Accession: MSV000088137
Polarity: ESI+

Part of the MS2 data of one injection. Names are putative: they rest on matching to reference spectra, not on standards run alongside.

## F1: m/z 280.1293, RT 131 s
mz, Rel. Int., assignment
280.1292, 1000, C13H18N3O4+ precursor
165.0659, 497, C8H9N2O2+
236.1392, 239, C12H18N3O2+ (loss of CO2)
83.0605, 150, C4H7N2+
154.0864, 127, C8H12NO2+
149.0710, 111, C8H9N2O+
150.0551, 110, C8H8NO2+
152.0707, 79, C8H10NO2+
167.0815, 69, C8H11N2O2+
119.0606, 56, C7H7N2+
237.1427, 37, 
166.0684, 31, 
150.0792, 29, 
70.0653, 23, C4H8N+
146.0927, 23, C5H12N3O2+
263.1387, 20, 
116.0707, 17, 
Annotation?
Ion C13H18N3O4+; neutral C13H17N3O4, RDBE 7; structure open.

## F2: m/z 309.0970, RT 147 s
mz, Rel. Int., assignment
139.0393, 1000, C7H7O3+
181.0497, 759, C9H9O4+
129.0548, 175, C6H9O3+
182.0532, 81, 
163.0390, 80, C9H7O3+
140.0426, 75, 
111.0442, 65, C6H7O2+
209.1288, 36, 
Best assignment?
Tentative composition C15H17O7+.

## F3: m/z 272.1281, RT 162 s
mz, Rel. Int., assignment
272.1281, 1000, C16H18NO3+ precursor
172.0758, 566, C11H10NO+
101.0598, 187, C5H9O2+
55.0547, 131, C4H7+
219.1017, 73, C13H15O3+ (loss of C3H3N)
173.0793, 67, 
127.0756, 55, C7H11O2+
159.0806, 49, C11H11O+
237.1120, 48, 
83.0493, 46, C5H7O+
97.0649, 46, C6H9O+
255.1232, 45, 
123.0804, 38, C8H11O+
99.0442, 37, C5H7O2+
107.0856, 29, C8H11+
135.0808, 28, C9H11O+
193.1227, 27, 
111.0805, 27, C7H11O+
59.0495, 26, C3H7O+
109.0649, 25, C7H9O+
149.0963, 25, C10H13O+
235.1328, 25, 
175.1120, 24, C12H15O+ (loss of C4H3NO2)
111.0441, 24, C6H7O2+
173.0964, 24, C12H13O+ (loss of C4H5NO2)
177.0913, 24, C11H13O2+ (loss of C5H5NO)
121.1013, 23, 
195.1019, 21, 
226.0525, 21, 
209.1173, 21, 
191.0706, 21, 
141.0914, 20, 
167.1068, 20, 
95.0491, 20, 
239.1284, 20, 
93.0699, 19, 
Annotation?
Ion formula C16H18NO3+; adduct and structure open.

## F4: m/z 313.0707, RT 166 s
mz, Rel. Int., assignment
313.0705, 1000, C17H13O6+ precursor
243.0652, 729, C14H11O4+ (loss of C3H2O2)
89.0597, 619, 
137.0236, 448, C7H5O3+
133.0862, 295, 
149.0598, 259, C9H9O2+
123.0442, 223, C7H7O2+
225.0546, 159, C14H9O3+ (loss of C3H4O3)
271.0598, 136, C15H11O5+ (loss of C2H2O)
120.0810, 121, 
73.0287, 115, C3H5O2+
80.0546, 109, 
102.0676, 108, 
177.1123, 101, 
244.0680, 100, 
87.0441, 99, 
163.0756, 93, 
209.1175, 77, 
277.1442, 74, 
241.1223, 73, 
197.0595, 70, C13H9O2+
154.0863, 65, 
81.0336, 63, C5H5O+
214.0866, 61, 
86.0964, 61, 
163.0389, 61, C9H7O3+
173.0598, 58, C11H9O2+
215.0704, 55, C13H11O3+ (loss of C4H2O3)
141.0913, 54, 
121.1013, 53, 
259.1328, 53, 
70.0654, 50, 
69.0338, 49, C4H5O+
123.0805, 46, 
149.0961, 44, 
107.0855, 42, 
Annotation?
C17H13O6+ fits the precursor and fragments; [M+H]+ of C17H12O6. Structure not assigned.

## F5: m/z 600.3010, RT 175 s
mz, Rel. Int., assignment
167.0704, 1000, C9H11O3+
193.0868, 264, C11H13O3+
86.0965, 253, 
405.1904, 140, C22H29O7+
163.0754, 138, C10H11O2+
181.0861, 130, C10H13O3+
355.1537, 125, 
177.0913, 101, C11H13O2+
249.1115, 93, C14H17O4+
387.1814, 91, 
161.0597, 74, C10H9O2+
147.0444, 73, C9H7O2+
201.1239, 68, 
107.0494, 59, C7H7O+
187.0754, 58, C12H11O2+
388.1837, 54, 
168.0731, 50, 
145.1229, 48, C8H17O2+
219.1012, 46, C13H15O3+
228.0724, 46, C6H14NO8+
136.0761, 45, 
91.8901, 43, 
130.9024, 40, 
145.0652, 40, C10H9O+
175.9220, 40, 
70.0654, 38, 
55.0579, 33, 
67.9426, 31, 
Identity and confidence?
Ion formula C29H46NO12+; adduct and structure open.

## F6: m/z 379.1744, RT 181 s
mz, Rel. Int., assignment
287.1640, 1000, C18H23O3+ (loss of C2H4O4)
259.1693, 440, C17H23O2+
333.1697, 411, C19H25O5+ (loss of CH2O2)
215.1796, 362, C16H23+
361.1643, 290, C20H25O6+ (loss of H2O)
288.1675, 269, 
121.1015, 217, C9H13+
305.1744, 214, C18H25O4+ (loss of C2H2O3)
241.1590, 197, C17H21O+
248.1394, 190, 
379.1713, 189, C20H27O7+ precursor
95.0856, 181, C7H11+
261.1849, 178, C17H25O2+
213.1639, 169, C16H21+
81.0336, 163, C5H5O+
81.0700, 157, C6H9+
167.1069, 128, C10H15O2+
69.0338, 125, C4H5O+
149.0963, 117, C10H13O+
238.1074, 111, 
95.0492, 110, C6H7O+
107.0856, 103, C8H11+
93.0700, 101, C7H9+
260.1728, 98, 
334.1731, 94, 
86.0966, 83, 
97.0648, 79, C6H9O+
362.1674, 78, 
79.0544, 77, C6H7+
269.1534, 76, C18H21O2+
165.0548, 76, C9H9O3+
135.0806, 74, C9H11O+
105.0700, 74, C8H9+
166.0861, 71, 
153.0548, 70, C8H9O3+
84.0809, 69, 
Annotation?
Ion formula C20H27O7+; adduct and structure open.

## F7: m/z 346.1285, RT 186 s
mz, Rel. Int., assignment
249.0909, 1000, C17H13O2+ (loss of CH7NO4)
251.0703, 980, C16H11O3+ (loss of C2H9NO3)
147.0442, 542, C9H7O2+
293.0806, 391, C18H13O4+ (loss of 2 H2O + NH3)
223.0754, 328, C15H11O2+
311.0915, 317, C18H15O5+ (loss of H2O + NH3)
237.0910, 256, C16H13O2+
283.0961, 250, C17H15O4+ (loss of CH5NO2)
265.0860, 208, C17H13O3+ (loss of CH7NO3)
295.0968, 191, 
252.0735, 177, 
285.1119, 174, C17H17O4+ (loss of CH3NO2)
293.1748, 167, 
225.0909, 166, C15H13O2+
327.1674, 153, 
121.0285, 115, C7H5O2+
153.0911, 105, C9H13O2+
267.1021, 104, C17H15O3+ (loss of CH5NO3)
99.0442, 103, C5H7O2+
125.0597, 102, C7H9O2+
125.0963, 101, C8H13O+
95.0855, 100, C7H11+
329.1026, 97, C18H17O6+ (loss of NH3)
81.0700, 97, C6H9+
328.1714, 91, 
209.1176, 91, C12H17O3+
329.1955, 87, 
149.0962, 84, C10H13O+
107.0856, 83, C8H11+
311.1852, 83, 
109.0650, 83, C7H9O+
294.0845, 81, 
190.0842, 80, 
123.0806, 78, C8H11O+
312.0942, 75, 
93.0700, 73, C7H9+
Which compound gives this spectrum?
Ion formula C18H20NO6+; adduct and structure open.

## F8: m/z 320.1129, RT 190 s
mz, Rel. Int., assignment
239.0701, 1000, C15H11O3+ (loss of CH7NO3)
211.0756, 237, C14H11O2+
137.0600, 220, C8H9O2+
240.0734, 185, 
97.0649, 165, C6H9O+
257.0805, 164, C15H13O4+ (loss of CH5NO2)
126.0916, 114, 
196.0972, 106, C10H14NO3+
207.1132, 100, 
55.0547, 98, C4H7+
83.0856, 96, C6H11+
179.1183, 90, 
139.0759, 88, C8H11O2+
107.0856, 88, C8H11+
109.0650, 87, C7H9O+
95.0856, 82, C7H11+
303.0880, 80, C16H15O6+ (loss of NH3)
83.0493, 78, C5H7O+
81.0336, 76, C5H5O+
93.0699, 76, C7H9+
194.1180, 73, 
101.0596, 72, C5H9O2+
81.0700, 67, C6H9+
99.0442, 65, C5H7O2+
125.0963, 65, C8H13O+
303.1714, 65, 
121.1012, 64, C9H13+
109.1013, 62, C8H13+
123.0810, 62, C8H11O+
145.1016, 61, C11H13+
137.0962, 61, C9H13O+
108.0809, 60, 
153.0914, 58, C9H13O2+
267.1591, 57, 
302.1383, 56, 
207.1380, 56, 
Which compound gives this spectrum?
Ion C16H18NO6+, likely [M+NH4]+ of C16H14O6; structure open.

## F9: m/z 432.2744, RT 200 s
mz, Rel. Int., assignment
432.2744, 1000, C25H38NO5+ precursor
414.2639, 784, C25H36NO4+ (loss of H2O)
100.0757, 310, C5H10NO+
415.2678, 229, 
279.1744, 201, 
297.1848, 177, C20H25O2+
386.2695, 176, C24H36NO3+ (loss of CH2O2)
251.1798, 96, C19H23+
370.2384, 92, C23H32NO3+ (loss of C2H6O2)
269.1900, 92, C19H25O+
131.0858, 76, C10H11+
192.1384, 63, C12H18NO+
121.0650, 60, C8H9O+
315.1959, 44, C20H27O3+
119.0858, 43, C9H11+
178.1229, 43, C11H16NO+
290.1028, 42, C15H16NO5+
81.0336, 42, C5H5O+
126.0915, 41, C7H12NO+
280.1774, 41, 
147.0808, 39, C10H11O+
378.2417, 39, C25H32NO2+ (loss of 3 H2O)
308.1126, 38, 
220.1331, 38, C13H18NO2+
216.1381, 36, C14H18NO+
368.2583, 35, C24H34NO2+ (loss of CH2O2 + H2O)
147.1170, 34, C11H15+
396.2540, 34, C25H34NO3+ (loss of 2 H2O)
270.1939, 32, 
209.1326, 31, 
387.2721, 30, 
350.2475, 30, 
379.2464, 29, 
255.1750, 29, 
91.0542, 29, 
81.0700, 28, 
Identity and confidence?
Ion formula C25H38NO5+; adduct and structure open.

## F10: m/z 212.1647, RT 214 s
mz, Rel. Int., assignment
137.0964, 1000, C9H13O+ (loss of C3H9NO)
149.1326, 958, C11H17+ (loss of CH5NO2)
121.1013, 870, C9H13+ (loss of C3H9NO2)
149.0599, 814, 
177.1275, 648, C12H17O+ (loss of H2O + NH3)
195.1384, 631, C12H19O2+ (loss of NH3)
150.0631, 613, 
105.0335, 507, C7H5O+
212.1648, 506, C12H22NO2+ precursor
109.1013, 490, C8H13+
107.0856, 471, C8H11+
135.1171, 414, C10H15+ (loss of C2H7NO2)
83.0856, 364, C6H11+
166.1591, 358, C11H20N+ (loss of CH2O2)
111.0805, 339, C7H11O+
69.0702, 316, C5H9+
95.0855, 314, C7H11+
93.0699, 283, C7H9+
88.0757, 260, 
159.1168, 245, C12H15+ (loss of 2 H2O + NH3)
81.0700, 225, C6H9+
153.0913, 224, C9H13O2+ (loss of C3H9N)
106.0368, 219, 
133.1013, 215, C10H13+ (loss of C2H9NO2)
67.0545, 212, C5H7+
119.0857, 205, C9H11+ (loss of C3H11NO2)
97.0648, 204, C6H9O+
85.0648, 179, C5H9O+
167.1432, 147, C11H19O+ (loss of CH3NO)
135.0807, 130, C9H11O+ (loss of C3H11NO)
55.0547, 122, C4H7+
99.0441, 122, C5H7O2+
71.0494, 116, C4H7O+
155.1068, 112, C9H15O2+ (loss of C3H7N)
109.0649, 104, C7H9O+
194.1541, 95, C12H20NO+ (loss of H2O)
Which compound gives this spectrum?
Ion formula C12H22NO2+; adduct and structure open.

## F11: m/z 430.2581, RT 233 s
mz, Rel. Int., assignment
412.2483, 1000, C25H34NO4+ (loss of H2O)
430.2589, 938, C25H36NO5+ precursor
100.0757, 388, C5H10NO+
267.1743, 383, C19H23O+
413.2518, 357, 
313.1797, 284, C20H25O3+
384.2536, 260, C24H34NO3+ (loss of CH2O2)
285.1848, 142, C19H25O2+
180.1022, 117, C10H14NO2+
366.2424, 108, C24H32NO2+ (loss of CH2O2 + H2O)
119.0857, 99, C9H11+
239.1795, 99, C18H23+
368.2218, 92, C23H30NO3+ (loss of C2H6O2)
268.1771, 84, 
125.0965, 78, C8H13O+
314.1833, 69, 
338.2475, 69, C23H32NO+ (loss of C2H4O4)
123.0806, 67, C8H11O+
385.2564, 65, 
220.1333, 61, C13H18NO2+
192.1385, 60, C12H18NO+
121.0649, 57, C8H9O+
306.1338, 56, C16H20NO5+
271.1699, 52, C18H23O2+
127.1119, 49, C8H15O+
107.0857, 47, C8H11+
178.1229, 47, C11H16NO+
227.1278, 47, C12H19O4+
133.1015, 41, C10H13+
109.1013, 39, 
143.1068, 38, 
81.0700, 36, 
95.0855, 36, 
369.2260, 35, 
127.0754, 34, 
155.1067, 33, 
Which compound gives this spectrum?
Ion formula C25H36NO5+; adduct and structure open.

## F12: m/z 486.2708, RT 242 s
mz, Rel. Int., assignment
165.0911, 1000, C10H13O2+
161.0961, 851, C11H13O+
137.0965, 597, C9H13O+
207.1018, 435, C12H15O3+
99.0441, 239, C5H7O2+
109.1013, 217, C8H13+
189.0913, 198, C12H13O2+
227.1279, 198, C12H19O4+
261.0418, 182, 
163.1118, 170, C11H15O+
133.1014, 165, C10H13+
107.0856, 164, C8H11+
81.0700, 142, C6H9+
121.1014, 125, C9H13+
125.0962, 120, C8H13O+
109.0650, 116, C7H9O+
191.1062, 115, C12H15O2+
209.1172, 110, C12H17O3+
123.0807, 106, C8H11O+
135.0809, 99, C9H11O+
147.0804, 96, C10H11O+
145.1014, 91, C11H13+
166.0946, 91, 
143.0858, 90, C11H11+
179.1071, 82, C11H15O2+
95.0855, 77, C7H11+
107.0491, 76, C7H7O+
119.0858, 75, C9H11+
131.0859, 73, C10H11+
97.0649, 73, C6H9O+
135.1172, 73, C10H15+
93.0699, 73, C7H9+
127.0760, 72, C7H11O2+
149.0963, 71, C10H13O+
171.1169, 70, C13H15+
225.1118, 64, C12H17O4+
Best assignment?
Ion C24H40NO9+, likely [M+NH4]+ of C24H36O9; structure open.

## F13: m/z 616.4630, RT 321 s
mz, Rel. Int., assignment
89.0597, 1000, C4H9O2+
133.0861, 388, C6H13O3+
57.0704, 221, C4H9+
85.1014, 204, C6H13+
71.0859, 179, C5H11+
87.0443, 125, C4H7O2+
177.1126, 91, C8H17O4+
91.8878, 72, 
90.0632, 67, 
117.0914, 67, C6H13O2+
387.7762, 66, 
600.3416, 65, 
533.5857, 65, 
378.9921, 64, 
197.2055, 62, 
367.3514, 56, 
Annotation?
Ion C30H66NO11+, likely [M+NH4]+ of C30H62O11; structure open. Class: Organooxygen compounds.
Structure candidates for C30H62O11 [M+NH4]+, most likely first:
CCCCCCCCCCOCCOCCOCCOCCOCCOCCOCCOCCOCCOCCO 0.46
none of these 0.54

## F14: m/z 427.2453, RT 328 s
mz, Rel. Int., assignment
427.2454, 1000, C24H36NaO5+ precursor
325.1773, 652, C19H26NaO3+
326.1807, 142, 
Identity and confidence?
lovastatin, C24H36O5, [M+Na]+, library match (level 2). SMILES CCC(C)C(=O)OC1CC(C)C=C2C=CC(C)C(CCC3CC(O)CC(=O)O3)C21. Belongs to Organoheterocyclic compounds / Lactones.

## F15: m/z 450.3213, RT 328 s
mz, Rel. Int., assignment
199.1486, 1000, C15H19+
243.1742, 614, C17H23O+
225.1636, 608, C17H21+
285.1850, 546, 
173.1326, 334, C13H17+
267.1746, 243, 
201.1642, 218, C15H21+
249.1635, 197, 
200.1521, 192, 
303.1957, 166, C19H27O3+
286.1883, 160, 
114.0917, 147, 
239.1798, 136, C18H23+
145.1012, 129, C11H13+
223.1484, 126, C17H19+
159.1169, 113, C12H15+
226.1669, 112, 
79.0544, 109, C6H7+
81.0700, 103, C6H9+
174.1364, 102, 
157.1013, 90, C12H13+
131.0858, 89, C10H11+
97.0650, 88, C6H9O+
169.1013, 86, C13H13+
107.0855, 85, C8H11+
143.0705, 80, C7H11O3+
171.1171, 74, C13H15+
450.3202, 71, C26H44NO5+ precursor
315.1916, 71, 
95.0856, 66, C7H11+
244.1783, 64, 
336.2276, 59, 
143.0861, 55, C11H11+
246.9449, 53, 
125.0596, 52, C7H9O2+
121.1010, 52, C9H13+
Identity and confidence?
Ion formula C26H44NO5+; adduct and structure open. Class: Lactones.

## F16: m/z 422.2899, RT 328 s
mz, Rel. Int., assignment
199.1485, 1000, C15H19+
225.1638, 545, C17H21+
173.1327, 534, C13H17+
243.1743, 319, C17H23O+
285.1847, 257, 
159.1169, 184, C12H15+
201.1641, 155, C15H21+
249.1638, 147, 
200.1520, 146, 
267.1740, 140, 
223.1479, 130, C17H19+
171.1169, 127, C13H15+
239.1794, 113, 
143.0858, 104, C11H11+
169.1012, 103, C13H13+
145.1013, 99, C11H13+
81.0700, 94, C6H9+
107.0856, 93, C8H11+
79.0544, 88, C6H7+
226.1671, 87, 
157.1012, 86, C12H13+
303.1956, 82, C19H27O3+ (piece *C1CC(C)C=C2C=CC(C)C(CCC3CC(O)CC(=O)O3)C21)
174.1358, 78, 
131.0856, 69, C10H11+
183.1167, 67, C14H15+
105.0700, 66, C8H9+
197.1328, 66, C15H17+
244.1777, 65, 
125.0599, 62, C7H9O2+
286.1875, 59, 
97.0648, 56, C6H9O+
143.0704, 54, C7H11O3+ (piece *CCC1CC(O)CC(=O)O1)
268.1777, 45, 
83.0493, 44, C5H7O+
93.0699, 41, C7H9+
95.0855, 40, C7H11+
Annotation?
lovastatin, C24H36O5, [M+NH4]+, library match (level 2). SMILES CCC(C)C(=O)OC1CC(C)C=C2C=CC(C)C(CCC3CC(O)CC(=O)O3)C21. Compound class: Lactones.
